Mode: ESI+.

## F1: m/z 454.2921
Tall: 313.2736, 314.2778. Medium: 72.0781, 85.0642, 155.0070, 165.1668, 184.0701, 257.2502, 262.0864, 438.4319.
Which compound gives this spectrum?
The ion is C21H45NO7P+. Class: Glycerophospholipids. Estimated probability 0.98. Eluted at 400 s.
Peak formulas, by exact mass: 313.2736 C19H37O3+ (loss of C2H8NO4P) | 85.0642 C5H9O+

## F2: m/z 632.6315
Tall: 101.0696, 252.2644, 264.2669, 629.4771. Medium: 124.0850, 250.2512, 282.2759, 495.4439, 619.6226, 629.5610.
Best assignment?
Head-group and chain ions give ceramide: Cer 18:1;O2/24:0, C42H83NO3, [M+H-H2O]+. Double-bond positions are not determined. Eluted at 694 s.
Peak formulas, by exact mass: 264.2669 C18H34N+ | 250.2512 C17H32N+

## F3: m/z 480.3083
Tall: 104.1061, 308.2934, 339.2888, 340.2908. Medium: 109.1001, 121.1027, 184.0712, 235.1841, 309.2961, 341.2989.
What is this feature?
The ion is C23H47NO7P+. Class: Glycerophospholipids. Estimated probability 0.90. Eluted at 417 s.
Peak formulas, by exact mass: 339.2888 C21H39O3+ (loss of C2H8NO4P) | 308.2934 C20H38NO+ (loss of C3H9O6P) | 109.1001 C8H13+ | 104.1061 C5H14NO+

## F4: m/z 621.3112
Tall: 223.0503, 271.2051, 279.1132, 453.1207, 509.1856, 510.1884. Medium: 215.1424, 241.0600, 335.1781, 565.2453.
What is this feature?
Ion C33H51O7P2+, likely [M+H]+ of C33H50O7P2; structure open. Class: Benzene and substituted derivatives. Estimated probability 0.92. Eluted at 586 s.
Chance of each structure for C33H50O7P2 [M+H]+: CC(C)(C)c1ccc(OP2OCC3(CO2)COP(=O)(Oc2ccc(C(C)(C)C)cc2C(C)(C)C)OC3)c(C(C)(C)C)c1 30% | CC(C)(C)c1ccc(OP2(=O)OCC3(CO2)COP(=O)(c2ccc(C(C)(C)C)cc2C(C)(C)C)OC3)c(C(C)(C)C)c1 (in silico) 4% | none of these 66%
Peak formulas, by exact mass: 565.2453 C29H43O7P2+ (loss of C4H8) | 509.1856 C25H35O7P2+ (loss of C8H16) | 453.1207 C21H27O7P2+ (loss of C12H24) | 271.2051 C19H27O+ | 215.1424 C15H19O+

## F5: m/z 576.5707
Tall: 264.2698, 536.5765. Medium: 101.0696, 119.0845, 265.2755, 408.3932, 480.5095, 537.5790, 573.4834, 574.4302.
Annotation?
Cer 18:1;O2/20:0, C38H75NO3, [M+H-H2O]+; ceramide by its class-specific fragments. Eluted at 744 s.
Peak formulas, by exact mass: 264.2698 C18H34N+ | 119.0845 C9H11+

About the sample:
Species named by the depositors: Pseudomonas aeruginosa group
Acquired on: maXis
Setting: pH 6.5
Material: sputum culture in artificial CF medium
Data set: WinCF pH Experiments
